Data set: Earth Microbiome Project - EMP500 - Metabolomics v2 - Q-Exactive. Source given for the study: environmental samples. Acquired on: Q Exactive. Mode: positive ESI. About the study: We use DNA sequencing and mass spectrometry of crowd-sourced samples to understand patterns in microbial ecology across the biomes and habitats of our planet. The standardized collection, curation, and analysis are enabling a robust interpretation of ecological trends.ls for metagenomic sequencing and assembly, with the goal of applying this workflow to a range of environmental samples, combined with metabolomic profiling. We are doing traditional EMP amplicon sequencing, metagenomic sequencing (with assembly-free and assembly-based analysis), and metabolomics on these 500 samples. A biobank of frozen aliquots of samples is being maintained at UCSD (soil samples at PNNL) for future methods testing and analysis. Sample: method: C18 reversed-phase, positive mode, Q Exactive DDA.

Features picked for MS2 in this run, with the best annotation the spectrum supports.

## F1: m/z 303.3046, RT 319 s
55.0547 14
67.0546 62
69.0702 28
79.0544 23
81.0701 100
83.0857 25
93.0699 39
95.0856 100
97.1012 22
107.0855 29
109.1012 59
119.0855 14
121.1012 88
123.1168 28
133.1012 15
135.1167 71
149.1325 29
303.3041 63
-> Ion formula C22H39+; adduct and structure open.
Peak formulas, by exact mass: 303.3041 C22H39+ precursor; 149.1325 C11H17+; 119.0855 C9H11+; 109.1012 C8H13+; 107.0855 C8H11+; 97.1012 C7H13+; 95.0856 C7H11+; 93.0699 C7H9+; 83.0857 C6H11+; 81.0701 C6H9+; 79.0544 C6H7+; 69.0702 C5H9+; 67.0546 C5H7+; 55.0547 C4H7+

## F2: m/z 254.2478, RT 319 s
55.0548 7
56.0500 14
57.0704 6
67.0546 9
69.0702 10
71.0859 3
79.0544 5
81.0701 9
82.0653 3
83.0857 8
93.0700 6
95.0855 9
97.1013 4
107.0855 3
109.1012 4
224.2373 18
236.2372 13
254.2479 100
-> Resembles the [M+H-H2O]+ spectrum of SPB 18:1;O2 (m/z 282.2791); the precursor differs by -C2H4. Ion formula C16H32NO+. The scaffold is a hypothesis.
Peak formulas, by exact mass: 254.2479 C16H32NO+ precursor; 236.2372 C16H30N+; 224.2373 C15H30N+; 109.1012 C8H13+; 107.0855 C8H11+; 97.1013 C7H13+; 95.0855 C7H11+; 93.0700 C7H9+; 83.0857 C6H11+; 82.0653 C5H8N+; 81.0701 C6H9+; 79.0544 C6H7+; 71.0859 C5H11+; 69.0702 C5H9+; 67.0546 C5H7+; 57.0704 C4H9+; 56.0500 C3H6N+; 55.0548 C4H7+

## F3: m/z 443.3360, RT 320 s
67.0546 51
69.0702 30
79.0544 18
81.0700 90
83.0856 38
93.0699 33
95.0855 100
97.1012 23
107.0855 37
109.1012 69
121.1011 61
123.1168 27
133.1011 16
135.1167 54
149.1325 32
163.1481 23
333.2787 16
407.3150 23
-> Tentative composition C25H47O6+. Another ion of the same compound would help confirm this.
Peak formulas, by exact mass: 407.3150 C25H43O4+; 333.2787 C22H37O2+; 163.1481 C12H19+; 149.1325 C11H17+; 109.1012 C8H13+; 107.0855 C8H11+; 97.1012 C7H13+; 95.0855 C7H11+; 93.0699 C7H9+; 83.0856 C6H11+; 81.0700 C6H9+; 79.0544 C6H7+; 69.0702 C5H9+; 67.0546 C5H7+

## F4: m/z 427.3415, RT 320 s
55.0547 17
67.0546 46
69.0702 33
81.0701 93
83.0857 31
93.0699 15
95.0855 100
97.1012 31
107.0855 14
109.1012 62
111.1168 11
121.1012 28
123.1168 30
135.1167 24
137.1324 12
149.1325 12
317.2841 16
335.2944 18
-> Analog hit: MG 18:1 | [M+H]+ | delta +70.0419 | +C4H6O. Formula C25H46O5, [M+H]+. The formula is firmer than the structure.
Peak formulas, by exact mass: 335.2944 C22H39O2+; 317.2841 C22H37O+; 149.1325 C11H17+; 137.1324 C10H17+; 111.1168 C8H15+; 109.1012 C8H13+; 107.0855 C8H11+; 97.1012 C7H13+; 95.0855 C7H11+; 93.0699 C7H9+; 83.0857 C6H11+; 81.0701 C6H9+; 69.0702 C5H9+; 67.0546 C5H7+; 55.0547 C4H7+

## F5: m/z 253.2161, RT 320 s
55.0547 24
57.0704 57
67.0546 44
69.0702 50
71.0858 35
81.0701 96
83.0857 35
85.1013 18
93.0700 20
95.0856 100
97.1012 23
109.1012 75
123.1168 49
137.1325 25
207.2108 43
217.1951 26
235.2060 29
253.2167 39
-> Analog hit: FA 18:1 | [M+H]+ | delta -30.0470 | -C2H6. Formula C16H28O2, [M+H]+. The scaffold is a hypothesis.
Peak formulas, by exact mass: 253.2167 C16H29O2+ precursor; 235.2060 C16H27O+; 217.1951 C16H25+; 137.1325 C10H17+; 109.1012 C8H13+; 97.1012 C7H13+; 95.0856 C7H11+; 93.0700 C7H9+; 85.1013 C6H13+; 83.0857 C6H11+; 81.0701 C6H9+; 71.0858 C5H11+; 69.0702 C5H9+; 67.0546 C5H7+; 57.0704 C4H9+; 55.0547 C4H7+

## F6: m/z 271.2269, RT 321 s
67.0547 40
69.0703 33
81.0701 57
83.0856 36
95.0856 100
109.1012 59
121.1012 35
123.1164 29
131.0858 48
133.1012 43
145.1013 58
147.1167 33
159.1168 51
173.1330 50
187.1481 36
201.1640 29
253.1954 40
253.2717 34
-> Ion formula C16H31O3+; adduct and structure open.
Peak formulas, by exact mass: 201.1640 C15H21+; 187.1481 C14H19+; 173.1330 C13H17+; 147.1167 C11H15+; 145.1013 C11H13+; 131.0858 C10H11+; 109.1012 C8H13+; 95.0856 C7H11+; 83.0856 C6H11+; 81.0701 C6H9+; 69.0703 C5H9+; 67.0547 C5H7+

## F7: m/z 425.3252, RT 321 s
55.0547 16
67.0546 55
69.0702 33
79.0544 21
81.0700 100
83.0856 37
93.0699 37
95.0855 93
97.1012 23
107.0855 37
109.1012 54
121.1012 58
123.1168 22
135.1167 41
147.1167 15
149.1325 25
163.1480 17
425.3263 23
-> Formula C25H44O5 ([M+H]+), rings plus double bonds: 4. No structure assigned.
Peak formulas, by exact mass: 425.3263 C25H45O5+ precursor; 163.1480 C12H19+; 149.1325 C11H17+; 147.1167 C11H15+; 109.1012 C8H13+; 107.0855 C8H11+; 97.1012 C7H13+; 95.0855 C7H11+; 93.0699 C7H9+; 83.0856 C6H11+; 81.0700 C6H9+; 79.0544 C6H7+; 69.0702 C5H9+; 67.0546 C5H7+; 55.0547 C4H7+

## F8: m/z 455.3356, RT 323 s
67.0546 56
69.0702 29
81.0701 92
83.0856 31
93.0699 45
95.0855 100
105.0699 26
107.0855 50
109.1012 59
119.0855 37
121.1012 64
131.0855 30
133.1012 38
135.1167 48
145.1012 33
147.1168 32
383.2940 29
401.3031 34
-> No annotation.

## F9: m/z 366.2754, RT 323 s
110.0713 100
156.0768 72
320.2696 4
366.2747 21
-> Likely formula C20H35N3O3 ([M+H]+, ion C20H36N3O3+).
Peak formulas, by exact mass: 366.2747 C20H36N3O3+ precursor; 320.2696 C19H34N3O+; 156.0768 C6H10N3O2+; 110.0713 C5H8N3+
Ranked candidates for C20H35N3O3 [M+H]+: C14:0 N-Acyl Histidine, CCCCCCCCCCCCCC(=O)NC(Cc1cnc[nH]1)C(=O)O, p=14%; not listed, p=86%

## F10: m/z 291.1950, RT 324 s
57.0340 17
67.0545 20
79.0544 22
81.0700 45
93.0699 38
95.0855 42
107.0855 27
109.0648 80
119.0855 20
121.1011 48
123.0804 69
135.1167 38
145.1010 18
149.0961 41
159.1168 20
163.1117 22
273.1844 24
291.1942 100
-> Level 3: related to the [M+H]+ ion of 8-[3-oxo-2-[(E)-pent-2-enyl]cyclopenten-1-yl]octanoic acid, CCC=CCC1=C(CCCCCCCC(=O)O)CCC1=O, with -H2 (-2.0157 Da). Formula C18H26O3, [M+H]+. The scaffold is a hypothesis.
Peak formulas, by exact mass: 291.1942 C18H27O3+ precursor; 273.1844 C18H25O2+; 163.1117 C11H15O+; 159.1168 C12H15+; 149.0961 C10H13O+; 145.1010 C11H13+; 123.0804 C8H11O+; 119.0855 C9H11+; 109.0648 C7H9O+; 107.0855 C8H11+; 95.0855 C7H11+; 93.0699 C7H9+; 81.0700 C6H9+; 79.0544 C6H7+

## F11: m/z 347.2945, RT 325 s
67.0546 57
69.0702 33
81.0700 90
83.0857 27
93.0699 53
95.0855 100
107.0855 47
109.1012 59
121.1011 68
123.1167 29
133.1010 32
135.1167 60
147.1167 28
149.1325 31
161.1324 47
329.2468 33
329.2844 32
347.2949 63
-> Ion formula C23H39O2+; adduct and structure open.
Peak formulas, by exact mass: 347.2949 C23H39O2+ precursor; 329.2844 C23H37O+; 161.1324 C12H17+; 149.1325 C11H17+; 147.1167 C11H15+; 109.1012 C8H13+; 107.0855 C8H11+; 95.0855 C7H11+; 93.0699 C7H9+; 83.0857 C6H11+; 81.0700 C6H9+; 69.0702 C5H9+; 67.0546 C5H7+

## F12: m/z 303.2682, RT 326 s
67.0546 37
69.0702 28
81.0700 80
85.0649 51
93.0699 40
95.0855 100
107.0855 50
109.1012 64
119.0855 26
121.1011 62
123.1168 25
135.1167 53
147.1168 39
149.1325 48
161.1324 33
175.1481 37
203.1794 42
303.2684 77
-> Ion formula C21H35O+; adduct and structure open.
Peak formulas, by exact mass: 303.2684 C21H35O+ precursor; 203.1794 C15H23+; 175.1481 C13H19+; 161.1324 C12H17+; 149.1325 C11H17+; 147.1168 C11H15+; 119.0855 C9H11+; 109.1012 C8H13+; 107.0855 C8H11+; 95.0855 C7H11+; 93.0699 C7H9+; 85.0649 C5H9O+; 81.0700 C6H9+; 69.0702 C5H9+; 67.0546 C5H7+

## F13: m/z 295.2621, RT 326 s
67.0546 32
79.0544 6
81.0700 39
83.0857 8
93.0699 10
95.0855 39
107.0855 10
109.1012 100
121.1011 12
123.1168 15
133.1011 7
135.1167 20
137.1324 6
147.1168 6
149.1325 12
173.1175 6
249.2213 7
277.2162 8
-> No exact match. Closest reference: FA 18:3 ethyl ester ([M+H]+ 307.2632), shifted by -12.0000 (-C). That gives C19H34O2 ([M+H]+). Treat the relationship as a lead only.
Peak formulas, by exact mass: 249.2213 C17H29O+; 149.1325 C11H17+; 147.1168 C11H15+; 137.1324 C10H17+; 109.1012 C8H13+; 107.0855 C8H11+; 95.0855 C7H11+; 93.0699 C7H9+; 83.0857 C6H11+; 81.0700 C6H9+; 79.0544 C6H7+; 67.0546 C5H7+

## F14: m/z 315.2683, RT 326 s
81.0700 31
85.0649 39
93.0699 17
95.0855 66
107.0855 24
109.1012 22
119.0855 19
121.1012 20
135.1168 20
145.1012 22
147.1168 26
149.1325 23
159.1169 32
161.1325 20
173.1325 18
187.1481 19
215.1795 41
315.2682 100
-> Level 3: related to the [M+H-H2O]+ ion of 24-oxocholesterol (LMST01010133), CC(C)C(=O)CCC(C)C1CCC2C3CC=C4CC(O)CCC4(C)C3CCC12C, with -C5H8 (-68.0626 Da). That gives C22H35O+. The link is tentative.
Peak formulas, by exact mass: 315.2682 C22H35O+ precursor; 215.1795 C16H23+; 187.1481 C14H19+; 173.1325 C13H17+; 161.1325 C12H17+; 159.1169 C12H15+; 149.1325 C11H17+; 147.1168 C11H15+; 145.1012 C11H13+; 119.0855 C9H11+; 109.1012 C8H13+; 107.0855 C8H11+; 95.0855 C7H11+; 93.0699 C7H9+; 81.0700 C6H9+

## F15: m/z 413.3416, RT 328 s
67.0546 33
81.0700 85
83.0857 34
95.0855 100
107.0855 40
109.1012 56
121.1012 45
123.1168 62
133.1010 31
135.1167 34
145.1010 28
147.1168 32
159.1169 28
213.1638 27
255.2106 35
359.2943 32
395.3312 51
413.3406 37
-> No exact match. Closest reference: 22R-hydroxycholesterol (LMST01010086), CC(C)CCC(O)C(C)C1CCC2C3CC=C4CC(O)CCC4(C)C3CCC12C ([M+H-H2O]+ 385.3465), shifted by +27.9949 (+CO). That gives C28H45O2+. Treat the relationship as a lead only.
Peak formulas, by exact mass: 413.3406 C28H45O2+ precursor; 395.3312 C28H43O+; 255.2106 C19H27+; 213.1638 C16H21+; 159.1169 C12H15+; 147.1168 C11H15+; 145.1010 C11H13+; 109.1012 C8H13+; 107.0855 C8H11+; 95.0855 C7H11+; 83.0857 C6H11+; 81.0700 C6H9+; 67.0546 C5H7+

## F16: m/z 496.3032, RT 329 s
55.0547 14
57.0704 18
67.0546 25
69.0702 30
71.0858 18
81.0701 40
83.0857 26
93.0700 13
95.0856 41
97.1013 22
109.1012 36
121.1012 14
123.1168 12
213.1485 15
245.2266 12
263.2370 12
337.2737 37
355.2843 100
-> Ion formula C23H47NO8P+; adduct and structure open. Likely class: Glycerophospholipids.
Peak formulas, by exact mass: 355.2843 C21H39O4+; 337.2737 C21H37O3+; 263.2370 C18H31O+; 245.2266 C18H29+; 213.1485 C12H21O3+; 109.1012 C8H13+; 97.1013 C7H13+; 95.0856 C7H11+; 93.0700 C7H9+; 83.0857 C6H11+; 81.0701 C6H9+; 71.0858 C5H11+; 69.0702 C5H9+; 67.0546 C5H7+; 57.0704 C4H9+; 55.0547 C4H7+

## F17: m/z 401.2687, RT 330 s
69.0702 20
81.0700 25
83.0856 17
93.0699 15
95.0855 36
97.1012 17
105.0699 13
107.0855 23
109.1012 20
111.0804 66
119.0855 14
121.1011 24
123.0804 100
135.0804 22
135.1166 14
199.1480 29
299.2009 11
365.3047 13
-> Likely formula C25H36O4 ([M+H]+, ion C25H37O4+).
Peak formulas, by exact mass: 299.2009 C20H27O2+; 199.1480 C15H19+; 135.0804 C9H11O+; 123.0804 C8H11O+; 119.0855 C9H11+; 111.0804 C7H11O+; 109.1012 C8H13+; 107.0855 C8H11+; 105.0699 C8H9+; 97.1012 C7H13+; 95.0855 C7H11+; 93.0699 C7H9+; 83.0856 C6H11+; 81.0700 C6H9+; 69.0702 C5H9+
Ranked candidates for C25H36O4 [M+H]+: CC(C(=O)O)C1CCC2(C)C3=C(CCC12C)C1(C)CCC(=O)C(C)(C=O)C1CC3, p=10%; CCC(=O)OC1(C(C)=O)CCC2C3CCC4=CC(=O)C(C)CC4(C)C3CCC21C, p=7%; CCC(=O)OC1(C(C)=O)CCC2C3CCC4=CC(=O)CC(C)C4(C)C3CCC21C, p=4%; not listed, p=79%

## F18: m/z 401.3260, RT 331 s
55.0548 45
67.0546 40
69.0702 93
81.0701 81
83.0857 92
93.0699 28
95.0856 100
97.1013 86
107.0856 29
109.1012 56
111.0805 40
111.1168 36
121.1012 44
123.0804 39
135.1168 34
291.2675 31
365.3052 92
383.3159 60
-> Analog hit: MG 18:1 | [M+H]+ | delta +44.0262 | +C2H4O. Ion C23H45O5+, neutral C23H44O5. Treat the relationship as a lead only.
Peak formulas, by exact mass: 383.3159 C23H43O4+; 291.2675 C20H35O+; 123.0804 C8H11O+; 111.1168 C8H15+; 111.0805 C7H11O+; 109.1012 C8H13+; 107.0856 C8H11+; 97.1013 C7H13+; 95.0856 C7H11+; 93.0699 C7H9+; 83.0857 C6H11+; 81.0701 C6H9+; 69.0702 C5H9+; 67.0546 C5H7+; 55.0548 C4H7+

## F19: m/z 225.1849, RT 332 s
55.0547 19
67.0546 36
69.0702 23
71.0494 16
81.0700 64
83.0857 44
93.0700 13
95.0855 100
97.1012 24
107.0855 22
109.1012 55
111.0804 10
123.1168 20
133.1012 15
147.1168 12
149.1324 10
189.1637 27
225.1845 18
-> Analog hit: FA 18:2;O | [M+H-H2O]+ | delta -54.0470 | -C4H6. Ion formula C14H25O2+. Treat the relationship as a lead only.
Peak formulas, by exact mass: 225.1845 C14H25O2+ precursor; 149.1324 C11H17+; 147.1168 C11H15+; 111.0804 C7H11O+; 109.1012 C8H13+; 107.0855 C8H11+; 97.1012 C7H13+; 95.0855 C7H11+; 93.0700 C7H9+; 83.0857 C6H11+; 81.0700 C6H9+; 71.0494 C4H7O+; 69.0702 C5H9+; 67.0546 C5H7+; 55.0547 C4H7+

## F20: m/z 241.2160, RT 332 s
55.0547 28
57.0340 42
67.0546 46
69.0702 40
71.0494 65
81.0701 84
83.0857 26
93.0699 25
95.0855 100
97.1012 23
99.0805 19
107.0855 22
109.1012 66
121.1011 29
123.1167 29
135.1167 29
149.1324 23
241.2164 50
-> Ion formula C15H29O2+; adduct and structure open.
Peak formulas, by exact mass: 241.2164 C15H29O2+ precursor; 109.1012 C8H13+; 107.0855 C8H11+; 99.0805 C6H11O+; 97.1012 C7H13+; 95.0855 C7H11+; 93.0699 C7H9+; 83.0857 C6H11+; 81.0701 C6H9+; 71.0494 C4H7O+; 69.0702 C5H9+; 67.0546 C5H7+; 57.0340 C3H5O+; 55.0547 C4H7+

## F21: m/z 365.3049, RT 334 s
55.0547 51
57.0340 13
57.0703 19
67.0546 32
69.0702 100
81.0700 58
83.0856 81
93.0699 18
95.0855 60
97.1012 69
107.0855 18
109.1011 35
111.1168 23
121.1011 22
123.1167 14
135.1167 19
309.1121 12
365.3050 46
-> Ion formula C23H41O3+; adduct and structure open.
Peak formulas, by exact mass: 365.3050 C23H41O3+ precursor; 111.1168 C8H15+; 109.1011 C8H13+; 107.0855 C8H11+; 97.1012 C7H13+; 95.0855 C7H11+; 93.0699 C7H9+; 83.0856 C6H11+; 81.0700 C6H9+; 69.0702 C5H9+; 67.0546 C5H7+; 57.0703 C4H9+; 57.0340 C3H5O+; 55.0547 C4H7+

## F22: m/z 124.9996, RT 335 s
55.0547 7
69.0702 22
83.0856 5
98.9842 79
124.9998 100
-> Ion formula C2H6O4P+; adduct and structure open. May be an in-source fragment.
Peak formulas, by exact mass: 124.9998 C2H6O4P+ precursor; 98.9842 H4O4P+

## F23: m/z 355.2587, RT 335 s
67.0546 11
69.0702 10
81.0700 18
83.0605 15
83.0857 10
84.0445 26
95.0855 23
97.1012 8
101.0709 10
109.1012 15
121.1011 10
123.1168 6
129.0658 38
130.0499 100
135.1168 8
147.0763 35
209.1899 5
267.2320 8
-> Likely formula C19H34N2O4 ([M+H]+, ion C19H35N2O4+).
Peak formulas, by exact mass: 267.2320 C17H31O2+; 209.1899 C14H25O+; 147.0763 C5H11N2O3+; 130.0499 C5H8NO3+; 129.0658 C5H9N2O2+; 109.1012 C8H13+; 101.0709 C4H9N2O+; 97.1012 C7H13+; 95.0855 C7H11+; 84.0445 C4H6NO+; 83.0857 C6H11+; 83.0605 C4H7N2+; 81.0700 C6H9+; 69.0702 C5H9+; 67.0546 C5H7+

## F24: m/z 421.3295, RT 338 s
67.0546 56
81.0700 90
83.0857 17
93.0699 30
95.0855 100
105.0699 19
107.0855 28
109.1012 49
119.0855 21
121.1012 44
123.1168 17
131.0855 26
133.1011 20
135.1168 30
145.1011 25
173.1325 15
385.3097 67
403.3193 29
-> Likely formula C26H44O4 ([M+H]+, ion C26H45O4+).
Peak formulas, by exact mass: 385.3097 C26H41O2+; 173.1325 C13H17+; 145.1011 C11H13+; 131.0855 C10H11+; 119.0855 C9H11+; 109.1012 C8H13+; 107.0855 C8H11+; 105.0699 C8H9+; 95.0855 C7H11+; 93.0699 C7H9+; 83.0857 C6H11+; 81.0700 C6H9+; 67.0546 C5H7+

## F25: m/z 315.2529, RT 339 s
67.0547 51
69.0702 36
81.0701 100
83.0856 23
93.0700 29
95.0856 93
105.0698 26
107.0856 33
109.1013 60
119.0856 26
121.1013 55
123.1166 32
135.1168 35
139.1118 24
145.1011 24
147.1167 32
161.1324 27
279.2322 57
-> Likely formula C18H34O4 ([M+H]+, ion C18H35O4+).
Peak formulas, by exact mass: 279.2322 C18H31O2+; 161.1324 C12H17+; 147.1167 C11H15+; 145.1011 C11H13+; 139.1118 C9H15O+; 119.0856 C9H11+; 109.1013 C8H13+; 107.0856 C8H11+; 105.0698 C8H9+; 95.0856 C7H11+; 93.0700 C7H9+; 83.0856 C6H11+; 81.0701 C6H9+; 69.0702 C5H9+; 67.0547 C5H7+
Ranked candidates for C18H34O4 [M+H]+: 18-hydroxy-(9,10)-epoxy-octadecanoate, O=C(O)CCCCCCCC1OC1CCCCCCCCO, p=10%; not listed, p=90%

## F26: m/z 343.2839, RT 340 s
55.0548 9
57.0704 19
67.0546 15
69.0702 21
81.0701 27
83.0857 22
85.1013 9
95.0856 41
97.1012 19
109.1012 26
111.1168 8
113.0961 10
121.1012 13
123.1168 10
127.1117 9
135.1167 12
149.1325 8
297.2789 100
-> Likely formula C20H38O4 ([M+H]+, ion C20H39O4+).
Peak formulas, by exact mass: 297.2789 C19H37O2+; 149.1325 C11H17+; 127.1117 C8H15O+; 113.0961 C7H13O+; 111.1168 C8H15+; 109.1012 C8H13+; 97.1012 C7H13+; 95.0856 C7H11+; 85.1013 C6H13+; 83.0857 C6H11+; 81.0701 C6H9+; 69.0702 C5H9+; 67.0546 C5H7+; 57.0704 C4H9+; 55.0548 C4H7+

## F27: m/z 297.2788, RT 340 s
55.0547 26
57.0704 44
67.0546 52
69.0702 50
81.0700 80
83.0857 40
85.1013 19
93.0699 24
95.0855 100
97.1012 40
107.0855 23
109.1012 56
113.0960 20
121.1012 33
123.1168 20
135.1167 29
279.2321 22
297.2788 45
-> Ion formula C19H37O2+; adduct and structure open. Co-elutes with F26, which gives this ion as a fragment: possibly formed in the source.
Peak formulas, by exact mass: 297.2788 C19H37O2+ precursor; 113.0960 C7H13O+; 109.1012 C8H13+; 107.0855 C8H11+; 97.1012 C7H13+; 95.0855 C7H11+; 93.0699 C7H9+; 85.1013 C6H13+; 83.0857 C6H11+; 81.0700 C6H9+; 69.0702 C5H9+; 67.0546 C5H7+; 57.0704 C4H9+; 55.0547 C4H7+

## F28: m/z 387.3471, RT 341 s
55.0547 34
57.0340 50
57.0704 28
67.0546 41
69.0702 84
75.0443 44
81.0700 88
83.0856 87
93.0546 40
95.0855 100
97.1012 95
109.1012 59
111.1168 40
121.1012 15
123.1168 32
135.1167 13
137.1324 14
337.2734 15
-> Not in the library, but it fragments like MG 24:1 offset by -54.0470 = -C4H6. Likely C23H46O4, observed as [M+H]+. The formula is firmer than the structure.
Peak formulas, by exact mass: 137.1324 C10H17+; 111.1168 C8H15+; 109.1012 C8H13+; 97.1012 C7H13+; 95.0855 C7H11+; 83.0856 C6H11+; 81.0700 C6H9+; 69.0702 C5H9+; 67.0546 C5H7+; 57.0704 C4H9+; 57.0340 C3H5O+; 55.0547 C4H7+

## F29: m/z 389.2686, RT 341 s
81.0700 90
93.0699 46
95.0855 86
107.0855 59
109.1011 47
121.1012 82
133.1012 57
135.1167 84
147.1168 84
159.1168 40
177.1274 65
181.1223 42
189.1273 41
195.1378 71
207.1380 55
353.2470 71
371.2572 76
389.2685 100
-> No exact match. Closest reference: ChenoDeoxyCholic acid, CC(CCC(=O)O)C1CCC2C3C(O)CC4CC(O)CCC4(C)C3CCC12C ([M+H-H2O]+ 375.2894), shifted by +13.9793 (+O -H2). That gives C24H37O4+. Likely change: CH2 oxidized to a carbonyl. The link is tentative.
Peak formulas, by exact mass: 389.2685 C24H37O4+ precursor; 371.2572 C24H35O3+; 353.2470 C24H33O2+; 207.1380 C13H19O2+; 195.1378 C12H19O2+; 189.1273 C13H17O+; 181.1223 C11H17O2+; 177.1274 C12H17O+; 159.1168 C12H15+; 147.1168 C11H15+; 109.1011 C8H13+; 107.0855 C8H11+; 95.0855 C7H11+; 93.0699 C7H9+; 81.0700 C6H9+
